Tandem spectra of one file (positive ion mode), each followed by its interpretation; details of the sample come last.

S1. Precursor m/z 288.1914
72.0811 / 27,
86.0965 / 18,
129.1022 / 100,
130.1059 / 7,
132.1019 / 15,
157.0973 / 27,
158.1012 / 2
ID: C13H26N3O4+; most likely C13H25N3O4 as [M+H]+. No structure assigned. (p = 1.00). Eluted at 108 s.
Candidates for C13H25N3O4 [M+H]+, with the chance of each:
  Gly-Val-Leu, CC(C)CC(NC(=O)C(NC(=O)CN)C(C)C)C(=O)O (32%)
  Gly-Val-Ile, CCC(C)C(NC(=O)C(NC(=O)CN)C(C)C)C(=O)O (7%)
  something else (61%)
Peak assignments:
  157.0973 = C7H13N2O2+
  132.1019 = C6H14NO2+
  129.1022 = C6H13N2O+
  86.0965 = C5H12N+
  72.0811 = C4H10N+

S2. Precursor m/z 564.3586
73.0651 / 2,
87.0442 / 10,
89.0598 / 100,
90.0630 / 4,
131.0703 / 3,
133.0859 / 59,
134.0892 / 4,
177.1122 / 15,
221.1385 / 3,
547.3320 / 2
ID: dodecaethylene glycol, C24H50O13, [M+NH4]+, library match (level 2). SMILES OCCOCCOCCOCCOCCOCCOCCOCCOCCOCCOCCOCCO. Eluted at 147 s.
Peak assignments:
  547.3320 = C24H51O13+
  221.1385 = C10H21O5+ (piece *CCOCCOCCOCCOCCO)
  177.1122 = C8H17O4+ (piece *CCOCCOCCOCCO)
  133.0859 = C6H13O3+ (piece *CCOCCOCCO)
  131.0703 = C6H11O3+
  89.0598 = C4H9O2+ (piece *CCOCCO)
  87.0442 = C4H7O2+
  73.0651 = C4H9O+

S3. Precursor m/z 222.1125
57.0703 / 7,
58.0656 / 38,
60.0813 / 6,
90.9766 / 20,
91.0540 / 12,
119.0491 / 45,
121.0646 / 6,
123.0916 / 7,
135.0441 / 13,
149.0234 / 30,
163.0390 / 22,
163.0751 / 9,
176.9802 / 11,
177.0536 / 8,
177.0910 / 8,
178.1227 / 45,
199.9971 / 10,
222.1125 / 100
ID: Composition C12H16NO3+; not identified further. (p = 1.00). Eluted at 66 s.
Candidates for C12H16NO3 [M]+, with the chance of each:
  C[N+](C)(C)CC(=O)c1ccc(C(=O)O)cc1 (in silico) (9%)
  C[N+](C)(C)C(C(=O)O)C(=O)c1ccccc1 (in silico) (7%)
  something else (84%)
Peak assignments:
  222.1125 = precursor
  178.1227 = C11H16NO+
  177.0910 = C11H13O2+
  177.0536 = C10H9O3+
  163.0751 = C10H11O2+
  163.0390 = C9H7O3+
  149.0234 = C8H5O3+
  135.0441 = C8H7O2+
  121.0646 = C8H9O+
  119.0491 = C8H7O+
  91.0540 = C7H7+
  60.0813 = C3H10N+
  58.0656 = C3H8N+
  57.0703 = C4H9+

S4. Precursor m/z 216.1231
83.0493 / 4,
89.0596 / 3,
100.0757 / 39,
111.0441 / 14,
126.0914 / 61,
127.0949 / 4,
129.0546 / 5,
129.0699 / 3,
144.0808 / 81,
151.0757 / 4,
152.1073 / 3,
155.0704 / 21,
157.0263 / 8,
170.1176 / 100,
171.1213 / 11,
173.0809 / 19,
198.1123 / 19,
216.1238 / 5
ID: C10H18NO4+; most likely C10H17NO4 as [M+H]+. No structure assigned. (p = 0.93). Eluted at 94 s.
Peak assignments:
  216.1238 = precursor
  198.1123 = C10H16NO3+
  173.0809 = C8H13O4+
  170.1176 = C9H16NO2+
  155.0704 = C8H11O3+
  151.0757 = C9H11O2+
  144.0808 = C10H10N+
  129.0546 = C6H9O3+
  126.0914 = C7H12NO+
  111.0441 = C6H7O2+
  100.0757 = C5H10NO+
  83.0493 = C5H7O+

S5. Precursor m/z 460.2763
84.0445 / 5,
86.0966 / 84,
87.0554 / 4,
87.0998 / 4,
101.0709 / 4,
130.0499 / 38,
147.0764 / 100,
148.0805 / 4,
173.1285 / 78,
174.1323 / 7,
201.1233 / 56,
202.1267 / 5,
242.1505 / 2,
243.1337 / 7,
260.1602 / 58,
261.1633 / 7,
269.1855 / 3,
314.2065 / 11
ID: C20H38N5O7+; most likely C20H37N5O7 as [M+H]+. No structure assigned. (p = 0.99). Eluted at 118 s.
Peak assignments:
  314.2065 = C15H28N3O4+
  260.1602 = C11H22N3O4+
  243.1337 = C11H19N2O4+
  201.1233 = C9H17N2O3+
  173.1285 = C8H17N2O2+
  147.0764 = C5H11N2O3+
  130.0499 = C5H8NO3+
  87.0554 = C3H7N2O+
  86.0966 = C5H12N+
  84.0445 = C4H6NO+

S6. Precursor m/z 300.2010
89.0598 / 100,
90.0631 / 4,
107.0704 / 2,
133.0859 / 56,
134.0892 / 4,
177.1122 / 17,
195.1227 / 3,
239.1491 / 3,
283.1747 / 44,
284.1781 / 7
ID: C12H26O7, seen as [M+NH4]+; assigned to Hexaethylene glycol, OCCOCCOCCOCCOCCOCCO. Likely class: Organooxygen compounds. (p = 0.94). Eluted at 93 s.
Candidates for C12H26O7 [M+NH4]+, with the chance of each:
  Hexaethylene glycol, OCCOCCOCCOCCOCCOCCO (94%)
  something else (6%)
Peak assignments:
  283.1747 = C12H27O7+
  133.0859 = C6H13O3+ (piece *CCOCCOCCO)
  89.0598 = C4H9O2+ (piece *CCOCCO)

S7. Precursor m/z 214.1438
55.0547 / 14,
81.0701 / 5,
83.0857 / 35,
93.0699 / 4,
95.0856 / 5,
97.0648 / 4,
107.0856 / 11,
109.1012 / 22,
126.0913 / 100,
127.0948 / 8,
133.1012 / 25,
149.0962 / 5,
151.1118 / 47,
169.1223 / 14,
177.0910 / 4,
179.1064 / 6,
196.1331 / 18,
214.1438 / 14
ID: Composition C11H20NO3+; not identified further. (p = 0.96). Eluted at 139 s.
Peak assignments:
  214.1438 = precursor
  196.1331 = C11H18NO2+
  179.1064 = C11H15O2+
  169.1223 = C10H17O2+
  151.1118 = C10H15O+
  149.0962 = C10H13O+
  133.1012 = C10H13+
  126.0913 = C7H12NO+
  109.1012 = C8H13+
  107.0856 = C8H11+
  97.0648 = C6H9O+
  95.0856 = C7H11+
  93.0699 = C7H9+
  83.0857 = C6H11+
  81.0701 = C6H9+
  55.0547 = C4H7+

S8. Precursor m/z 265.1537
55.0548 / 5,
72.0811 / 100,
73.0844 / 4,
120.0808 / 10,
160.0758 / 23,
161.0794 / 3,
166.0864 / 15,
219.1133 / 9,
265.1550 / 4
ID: Level 2: Valylphenylalanine | C14H20N2O3 | [M+H]+ | CC(C)C(N)C(=O)NC(Cc1ccccc1)C(=O)O. Eluted at 102 s.
Peak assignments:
  265.1550 = precursor
  166.0864 = C9H12NO2+ (piece *NC(Cc1ccccc1)C(=O)O)
  120.0808 = C8H10N+ phenylalanine immonium
  72.0811 = C4H10N+ valine immonium
  55.0548 = C4H7+

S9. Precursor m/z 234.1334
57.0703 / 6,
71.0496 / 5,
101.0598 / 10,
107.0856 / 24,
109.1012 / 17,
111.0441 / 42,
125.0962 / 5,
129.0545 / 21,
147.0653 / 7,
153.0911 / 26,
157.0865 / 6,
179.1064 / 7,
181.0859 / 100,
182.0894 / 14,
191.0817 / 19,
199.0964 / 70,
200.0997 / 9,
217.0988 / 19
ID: C10H20NO5+; most likely C10H16O5 as [M+NH4]+. No structure assigned. (p = 0.98). Eluted at 143 s.
Peak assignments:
  199.0964 = C10H15O4+
  181.0859 = C10H13O3+
  157.0865 = C8H13O3+
  153.0911 = C9H13O2+
  147.0653 = C6H11O4+
  129.0545 = C6H9O3+
  125.0962 = C8H13O+
  111.0441 = C6H7O2+
  109.1012 = C8H13+
  107.0856 = C8H11+
  101.0598 = C5H9O2+
  71.0496 = C4H7O+
  57.0703 = C4H9+

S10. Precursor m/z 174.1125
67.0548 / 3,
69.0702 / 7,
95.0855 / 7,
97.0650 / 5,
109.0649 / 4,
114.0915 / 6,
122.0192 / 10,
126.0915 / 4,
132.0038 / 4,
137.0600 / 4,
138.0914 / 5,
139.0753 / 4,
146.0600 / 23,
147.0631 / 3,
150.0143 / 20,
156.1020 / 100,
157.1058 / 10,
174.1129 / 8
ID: C8H16NO3+; most likely C8H15NO3 as [M+H]+. No structure assigned. (p = 0.81). Eluted at 81 s.
Peak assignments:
  174.1129 = precursor
  156.1020 = C8H14NO2+
  138.0914 = C8H12NO+
  114.0915 = C6H12NO+
  97.0650 = C6H9O+
  95.0855 = C7H11+
  69.0702 = C5H9+

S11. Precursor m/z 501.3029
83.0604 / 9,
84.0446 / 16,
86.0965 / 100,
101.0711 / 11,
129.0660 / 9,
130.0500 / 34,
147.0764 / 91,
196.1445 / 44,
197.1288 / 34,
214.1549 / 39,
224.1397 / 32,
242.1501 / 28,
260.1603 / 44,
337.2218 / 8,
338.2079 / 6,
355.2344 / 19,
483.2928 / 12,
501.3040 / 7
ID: C22H41N6O7+; most likely C22H40N6O7 as [M+H]+. No structure assigned. Likely class: Polypeptides. (p = 0.98). Eluted at 111 s.
Candidates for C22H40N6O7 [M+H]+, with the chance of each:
  CC(C)CC(NC(=O)C(N)CCC(N)=O)C(=O)NC(CC(C)C)C(=O)NC(CCC(N)=O)C(=O)O (in silico) (11%)
  CCC(C)C(NC(=O)C(N)CCC(N)=O)C(=O)NC(CC(C)C)C(=O)NC(CCC(N)=O)C(=O)O (in silico) (4%)
  something else (85%)
Peak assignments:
  501.3040 = precursor
  483.2928 = C22H39N6O6+
  355.2344 = C17H31N4O4+
  338.2079 = C17H28N3O4+
  260.1603 = C11H22N3O4+
  242.1501 = C11H20N3O3+
  224.1397 = C11H18N3O2+
  214.1549 = C10H20N3O2+
  197.1288 = C10H17N2O2+
  196.1445 = C10H18N3O+
  147.0764 = C5H11N2O3+
  130.0500 = C5H8NO3+
  129.0660 = C5H9N2O2+
  101.0711 = C4H9N2O+
  86.0965 = C5H12N+
  84.0446 = C4H6NO+
  83.0604 = C4H7N2+

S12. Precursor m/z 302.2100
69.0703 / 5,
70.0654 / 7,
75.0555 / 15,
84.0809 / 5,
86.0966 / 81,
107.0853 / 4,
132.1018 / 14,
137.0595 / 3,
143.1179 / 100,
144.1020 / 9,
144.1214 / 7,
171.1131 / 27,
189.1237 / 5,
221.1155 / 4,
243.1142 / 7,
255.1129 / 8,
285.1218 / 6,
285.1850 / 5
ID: C14H28N3O4+; most likely C14H27N3O4 as [M+H]+. No structure assigned. (p = 0.96). Eluted at 133 s.
Candidates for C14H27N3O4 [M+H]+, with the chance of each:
  Gly-Ile-Ile, CCC(C)C(NC(=O)C(NC(=O)CN)C(C)CC)C(=O)O (17%)
  Gly-Leu-Ile, CCC(C)C(NC(=O)C(CC(C)C)NC(=O)CN)C(=O)O (5%)
  Gly-Ile-Leu, CCC(C)C(NC(=O)CN)C(=O)NC(CC(C)C)C(=O)O (4%)
  something else (74%)
Peak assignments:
  189.1237 = C8H17N2O3+
  171.1131 = C8H15N2O2+
  144.1020 = C7H14NO2+
  143.1179 = C7H15N2O+
  132.1018 = C6H14NO2+
  107.0853 = C8H11+
  86.0966 = C5H12N+
  84.0809 = C5H10N+
  75.0555 = C2H7N2O+
  70.0654 = C4H8N+
  69.0703 = C5H9+

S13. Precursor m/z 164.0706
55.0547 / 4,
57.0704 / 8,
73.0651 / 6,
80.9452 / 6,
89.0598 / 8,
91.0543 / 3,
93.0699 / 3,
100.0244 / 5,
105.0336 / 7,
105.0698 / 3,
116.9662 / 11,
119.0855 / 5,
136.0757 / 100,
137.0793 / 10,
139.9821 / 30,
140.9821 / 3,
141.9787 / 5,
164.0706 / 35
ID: Composition C9H10NO2+; not identified further. (p = 1.00). Eluted at 141 s.
Candidates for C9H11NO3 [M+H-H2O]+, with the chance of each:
  Tyrosine, NC(Cc1ccc(O)cc1)C(=O)O (15%)
  something else (85%)
Peak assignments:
  164.0706 = precursor
  136.0757 = C8H10NO+
  105.0336 = C7H5O+
  55.0547 = C4H7+

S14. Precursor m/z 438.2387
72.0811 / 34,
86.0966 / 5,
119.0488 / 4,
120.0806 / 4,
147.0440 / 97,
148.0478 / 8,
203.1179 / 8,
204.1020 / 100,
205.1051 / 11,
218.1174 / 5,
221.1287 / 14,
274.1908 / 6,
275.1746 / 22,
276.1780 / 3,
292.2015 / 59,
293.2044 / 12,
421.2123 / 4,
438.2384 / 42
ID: Tentative: Dicoumaroyl Spermidine (C25H31N3O4, [M+H]+), O=C(C=Cc1ccc(O)cc1)NCCCCNCCCNC(=O)C=Cc1ccc(O)cc1, or a close isomer. Eluted at 149 s.
Peak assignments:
  438.2384 = precursor
  421.2123 = C25H29N2O4+
  292.2015 = C16H26N3O2+
  275.1746 = C16H23N2O2+
  274.1908 = C16H24N3O+
  221.1287 = C12H17N2O2+
  204.1020 = C12H14NO2+
  203.1179 = C12H15N2O+
  147.0440 = C9H7O2+
  119.0488 = C8H7O+
  72.0811 = C4H10N+

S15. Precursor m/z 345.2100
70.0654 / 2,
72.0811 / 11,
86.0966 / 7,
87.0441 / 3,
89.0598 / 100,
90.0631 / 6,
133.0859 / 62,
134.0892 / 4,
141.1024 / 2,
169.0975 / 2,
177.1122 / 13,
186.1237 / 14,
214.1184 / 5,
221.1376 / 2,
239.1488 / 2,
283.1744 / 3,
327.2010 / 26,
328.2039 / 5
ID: C15H29N4O5+; most likely C15H28N4O5 as [M+H]+. No structure assigned. (p = 0.95). Eluted at 107 s.
Peak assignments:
  327.2010 = C15H27N4O4+
  214.1184 = C9H16N3O3+
  186.1237 = C8H16N3O2+
  177.1122 = C8H17O4+
  133.0859 = C6H13O3+
  89.0598 = C4H9O2+
  86.0966 = C5H12N+
  72.0811 = C4H10N+

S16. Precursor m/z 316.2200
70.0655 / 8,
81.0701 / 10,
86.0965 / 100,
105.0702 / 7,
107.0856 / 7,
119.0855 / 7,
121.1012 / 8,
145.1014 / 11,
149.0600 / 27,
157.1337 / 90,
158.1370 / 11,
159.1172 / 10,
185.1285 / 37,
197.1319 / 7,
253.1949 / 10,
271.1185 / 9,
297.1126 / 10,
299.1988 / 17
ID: C15H30N3O4+; most likely C15H29N3O4 as [M+H]+. No structure assigned. (p = 0.90). Eluted at 132 s.
Candidates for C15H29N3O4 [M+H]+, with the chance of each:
  Ala-Ile-Ile, CCC(C)C(NC(=O)C(NC(=O)C(C)N)C(C)CC)C(=O)O (8%)
  Ala-Ile-Leu, CCC(C)C(NC(=O)C(C)N)C(=O)NC(CC(C)C)C(=O)O (6%)
  Ala-Leu-Ile, CCC(C)C(NC(=O)C(CC(C)C)NC(=O)C(C)N)C(=O)O (5%)
  Ala-Leu-Leu, CC(C)CC(NC(=O)C(CC(C)C)NC(=O)C(C)N)C(=O)O (3%)
  something else (78%)
Peak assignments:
  185.1285 = C9H17N2O2+
  159.1172 = C12H15+
  157.1337 = C8H17N2O+
  149.0600 = C9H9O2+
  145.1014 = C11H13+
  119.0855 = C9H11+
  107.0856 = C8H11+
  105.0702 = C8H9+
  86.0965 = C5H12N+
  81.0701 = C6H9+
  70.0655 = C4H8N+

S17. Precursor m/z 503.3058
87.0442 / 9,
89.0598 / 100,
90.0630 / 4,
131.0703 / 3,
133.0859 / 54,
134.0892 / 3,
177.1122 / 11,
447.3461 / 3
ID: [M+H]+, C22H46O12, OCCOCCOCCOCCOCCOCCOCCOCCOCCOCCOCCO, undecaethylene glycol [level 2]. Eluted at 142 s.
Peak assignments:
  177.1122 = C8H17O4+ (piece *CCOCCOCCOCCO)
  133.0859 = C6H13O3+ (piece *CCOCCOCCO)
  131.0703 = C6H11O3+
  89.0598 = C4H9O2+ (piece *CCOCCO)
  87.0442 = C4H7O2+

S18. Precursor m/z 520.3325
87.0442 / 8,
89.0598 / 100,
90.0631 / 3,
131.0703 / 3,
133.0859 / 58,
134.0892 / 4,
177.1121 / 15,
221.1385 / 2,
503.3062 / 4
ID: [M+NH4]+, C22H46O12, OCCOCCOCCOCCOCCOCCOCCOCCOCCOCCOCCO, undecaethylene glycol [level 2]. Eluted at 141 s.
Peak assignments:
  503.3062 = C22H47O12+
  221.1385 = C10H21O5+ (piece *CCOCCOCCOCCOCCO)
  177.1121 = C8H17O4+ (piece *CCOCCOCCOCCO)
  133.0859 = C6H13O3+ (piece *CCOCCOCCO)
  131.0703 = C6H11O3+
  89.0598 = C4H9O2+ (piece *CCOCCO)
  87.0442 = C4H7O2+

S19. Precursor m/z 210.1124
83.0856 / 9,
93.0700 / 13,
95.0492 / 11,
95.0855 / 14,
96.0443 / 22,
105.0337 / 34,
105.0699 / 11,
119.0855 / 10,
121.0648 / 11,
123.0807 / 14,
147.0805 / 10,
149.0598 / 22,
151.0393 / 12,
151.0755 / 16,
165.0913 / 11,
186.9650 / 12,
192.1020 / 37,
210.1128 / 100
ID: C11H16NO3+; most likely C11H15NO3 as [M+H]+. No structure assigned. (p = 0.70). Eluted at 79 s.
Peak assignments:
  210.1128 = precursor
  192.1020 = C11H14NO2+
  165.0913 = C10H13O2+
  151.0755 = C9H11O2+
  151.0393 = C8H7O3+
  149.0598 = C9H9O2+
  147.0805 = C10H11O+
  123.0807 = C8H11O+
  121.0648 = C8H9O+
  119.0855 = C9H11+
  105.0699 = C8H9+
  105.0337 = C7H5O+
  96.0443 = C5H6NO+
  95.0855 = C7H11+
  95.0492 = C6H7O+
  93.0700 = C7H9+
  83.0856 = C6H11+

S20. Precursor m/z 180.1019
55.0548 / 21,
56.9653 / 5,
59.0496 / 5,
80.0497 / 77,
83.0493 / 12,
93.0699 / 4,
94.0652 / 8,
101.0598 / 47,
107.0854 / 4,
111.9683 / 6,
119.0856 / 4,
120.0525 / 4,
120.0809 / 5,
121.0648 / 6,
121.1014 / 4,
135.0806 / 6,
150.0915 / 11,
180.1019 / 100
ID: Composition C10H14NO2+; not identified further. (p = 0.99). Eluted at 115 s.
Candidates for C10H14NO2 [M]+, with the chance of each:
  carboxybutylpyridinium, O=C(O)CCCC[n+]1ccccc1 (16%)
  something else (84%)
Peak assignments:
  180.1019 = precursor
  150.0915 = C9H12NO+
  135.0806 = C9H11O+
  121.0648 = C8H9O+
  120.0809 = C8H10N+
  119.0856 = C9H11+
  107.0854 = C8H11+
  101.0598 = C5H9O2+
  94.0652 = C6H8N+
  93.0699 = C7H9+
  83.0493 = C5H7O+
  80.0497 = C5H6N+
  59.0496 = C3H7O+
  55.0548 = C4H7+

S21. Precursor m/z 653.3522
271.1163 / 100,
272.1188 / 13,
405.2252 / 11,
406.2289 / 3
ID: Not annotated. Eluted at 118 s.

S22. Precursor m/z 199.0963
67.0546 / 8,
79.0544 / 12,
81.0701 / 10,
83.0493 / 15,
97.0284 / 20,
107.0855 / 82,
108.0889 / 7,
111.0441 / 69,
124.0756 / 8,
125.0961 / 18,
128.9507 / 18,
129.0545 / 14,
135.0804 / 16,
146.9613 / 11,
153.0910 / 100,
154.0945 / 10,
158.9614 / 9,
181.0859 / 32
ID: Composition C10H15O4+; not identified further. (p = 1.00). Eluted at 142 s.
Peak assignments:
  181.0859 = C10H13O3+
  153.0910 = C9H13O2+
  135.0804 = C9H11O+
  129.0545 = C6H9O3+
  125.0961 = C8H13O+
  111.0441 = C6H7O2+
  107.0855 = C8H11+
  97.0284 = C5H5O2+
  83.0493 = C5H7O+
  81.0701 = C6H9+
  79.0544 = C6H7+
  67.0546 = C5H7+

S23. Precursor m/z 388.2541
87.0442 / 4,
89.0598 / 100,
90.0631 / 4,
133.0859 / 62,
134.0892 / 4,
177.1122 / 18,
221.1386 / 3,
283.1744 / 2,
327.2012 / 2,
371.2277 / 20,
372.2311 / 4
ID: C16H34O9, seen as [M+NH4]+; assigned to Octaethylene glycol, OCCOCCOCCOCCOCCOCCOCCOCCO. Likely class: Organooxygen compounds. (p = 0.90). Eluted at 119 s.
Candidates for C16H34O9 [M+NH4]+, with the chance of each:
  Octaethylene glycol, OCCOCCOCCOCCOCCOCCOCCOCCO (90%)
  something else (10%)
Peak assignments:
  371.2277 = C16H35O9+
  177.1122 = C8H17O4+ (piece *CCOCCOCCOCCO)
  133.0859 = C6H13O3+ (piece *CCOCCOCCO)
  89.0598 = C4H9O2+ (piece *CCOCCO)

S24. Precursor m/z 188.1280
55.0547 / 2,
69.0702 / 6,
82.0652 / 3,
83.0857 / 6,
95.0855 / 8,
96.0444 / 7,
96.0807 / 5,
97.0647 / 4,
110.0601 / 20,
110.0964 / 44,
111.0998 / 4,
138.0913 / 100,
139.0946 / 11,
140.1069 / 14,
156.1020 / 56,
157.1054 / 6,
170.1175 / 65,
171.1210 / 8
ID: C9H18NO3+; most likely C9H17NO3 as [M+H]+. No structure assigned. (p = 0.99). Eluted at 111 s.
Peak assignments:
  170.1175 = C9H16NO2+
  156.1020 = C8H14NO2+
  140.1069 = C8H14NO+
  138.0913 = C8H12NO+
  110.0964 = C7H12N+
  110.0601 = C6H8NO+
  96.0807 = C6H10N+
  96.0444 = C5H6NO+
  95.0855 = C7H11+
  83.0857 = C6H11+
  69.0702 = C5H9+

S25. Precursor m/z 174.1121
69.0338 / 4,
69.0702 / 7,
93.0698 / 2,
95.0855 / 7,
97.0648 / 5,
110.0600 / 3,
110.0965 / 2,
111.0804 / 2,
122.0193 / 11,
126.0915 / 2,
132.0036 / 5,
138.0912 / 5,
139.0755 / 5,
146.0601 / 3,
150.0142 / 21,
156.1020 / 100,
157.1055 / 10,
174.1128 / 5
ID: Composition C8H16NO3+; not identified further. (p = 0.99). Eluted at 102 s.
Peak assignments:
  174.1128 = precursor
  156.1020 = C8H14NO2+
  139.0755 = C8H11O2+
  138.0912 = C8H12NO+
  97.0648 = C6H9O+
  95.0855 = C7H11+
  69.0702 = C5H9+

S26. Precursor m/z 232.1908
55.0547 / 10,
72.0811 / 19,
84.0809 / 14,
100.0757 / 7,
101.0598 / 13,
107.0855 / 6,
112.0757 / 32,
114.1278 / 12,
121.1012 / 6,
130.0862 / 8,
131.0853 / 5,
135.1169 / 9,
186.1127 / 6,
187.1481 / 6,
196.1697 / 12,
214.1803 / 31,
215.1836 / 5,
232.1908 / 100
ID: C12H26NO3+; most likely C12H25NO3 as [M+H]+. No structure assigned. (p = 0.91). Eluted at 133 s.
Peak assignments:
  232.1908 = precursor
  214.1803 = C12H24NO2+
  196.1697 = C12H22NO+
  135.1169 = C10H15+
  130.0862 = C6H12NO2+
  114.1278 = C7H16N+
  112.0757 = C6H10NO+
  107.0855 = C8H11+
  101.0598 = C5H9O2+
  100.0757 = C5H10NO+
  84.0809 = C5H10N+
  72.0811 = C4H10N+
  55.0547 = C4H7+

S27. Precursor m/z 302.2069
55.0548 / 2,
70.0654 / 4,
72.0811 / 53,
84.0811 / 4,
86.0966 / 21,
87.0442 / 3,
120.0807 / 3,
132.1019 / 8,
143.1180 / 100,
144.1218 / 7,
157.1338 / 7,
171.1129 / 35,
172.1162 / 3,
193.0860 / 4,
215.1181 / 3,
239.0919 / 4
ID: C14H28N3O4+; most likely C14H27N3O4 as [M+H]+. No structure assigned. (p = 0.99). Eluted at 108 s.
Candidates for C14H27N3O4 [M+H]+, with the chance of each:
  Ala-Val-Ile, CCC(C)C(NC(=O)C(NC(=O)C(C)N)C(C)C)C(=O)O (18%)
  Ala-Val-Leu, CC(C)CC(NC(=O)C(NC(=O)C(C)N)C(C)C)C(=O)O (12%)
  something else (70%)
Peak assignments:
  171.1129 = C8H15N2O2+
  157.1338 = C8H17N2O+
  143.1180 = C7H15N2O+
  132.1019 = C6H14NO2+
  86.0966 = C5H12N+
  72.0811 = C4H10N+
  70.0654 = C4H8N+

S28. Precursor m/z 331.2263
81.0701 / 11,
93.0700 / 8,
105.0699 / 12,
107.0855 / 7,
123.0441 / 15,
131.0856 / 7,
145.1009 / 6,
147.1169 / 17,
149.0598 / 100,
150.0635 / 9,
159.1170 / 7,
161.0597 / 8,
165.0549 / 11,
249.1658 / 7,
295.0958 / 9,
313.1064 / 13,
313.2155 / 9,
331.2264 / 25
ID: Composition C21H31O3+; not identified further. (p = 1.00). Eluted at 148 s.
Candidates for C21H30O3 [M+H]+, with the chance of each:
  Bezisterim, C#CC1(O)CCC2C3C(O)C=C4CC(O)CCC4(C)C3CCC21C (35%)
  16,17-Epoxypregnenolone, CC(=O)C12OC1CC1C3CC=C4CC(O)CCC4(C)C3CCC12C (6%)
  Dehydroepiandrosterone acetate, CC(=O)OC1CCC2(C)C(=CCC3C4CCC(=O)C4(C)CCC32)C1 (5%)
  something else (54%)
Peak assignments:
  331.2264 = precursor
  313.2155 = C21H29O2+
  165.0549 = C9H9O3+
  161.0597 = C10H9O2+
  159.1170 = C12H15+
  149.0598 = C9H9O2+
  147.1169 = C11H15+
  145.1009 = C11H13+
  131.0856 = C10H11+
  123.0441 = C7H7O2+
  107.0855 = C8H11+
  105.0699 = C8H9+
  93.0700 = C7H9+
  81.0701 = C6H9+

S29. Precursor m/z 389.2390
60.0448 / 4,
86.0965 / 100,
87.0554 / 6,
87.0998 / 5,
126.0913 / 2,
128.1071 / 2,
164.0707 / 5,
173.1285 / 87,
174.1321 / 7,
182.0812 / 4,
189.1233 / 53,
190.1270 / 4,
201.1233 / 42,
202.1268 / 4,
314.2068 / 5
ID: C17H33N4O6+; most likely C17H32N4O6 as [M+H]+. No structure assigned. (p = 0.98). Eluted at 126 s.
Candidates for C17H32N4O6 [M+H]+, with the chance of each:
  CC(C)CC(NC(=O)C(N)CO)C(=O)NC(CC(C)C)C(=O)NCC(=O)O (in silico) (12%)
  CCC(C)C(NC(=O)C(N)CO)C(=O)NC(CC(C)C)C(=O)NCC(=O)O (in silico) (3%)
  something else (85%)
Peak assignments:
  314.2068 = C15H28N3O4+
  201.1233 = C9H17N2O3+
  189.1233 = C8H17N2O3+
  182.0812 = C9H12NO3+
  173.1285 = C8H17N2O2+
  164.0707 = C9H10NO2+
  87.0554 = C3H7N2O+
  86.0965 = C5H12N+

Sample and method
Source: Rattus norvegicus
MS platform: Q Exactive
Preparation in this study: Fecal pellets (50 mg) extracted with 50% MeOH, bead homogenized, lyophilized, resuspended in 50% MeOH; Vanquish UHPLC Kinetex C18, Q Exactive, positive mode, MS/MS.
Material: feces
Study: ONR RatStudy
Tags: Sleep Deprivation
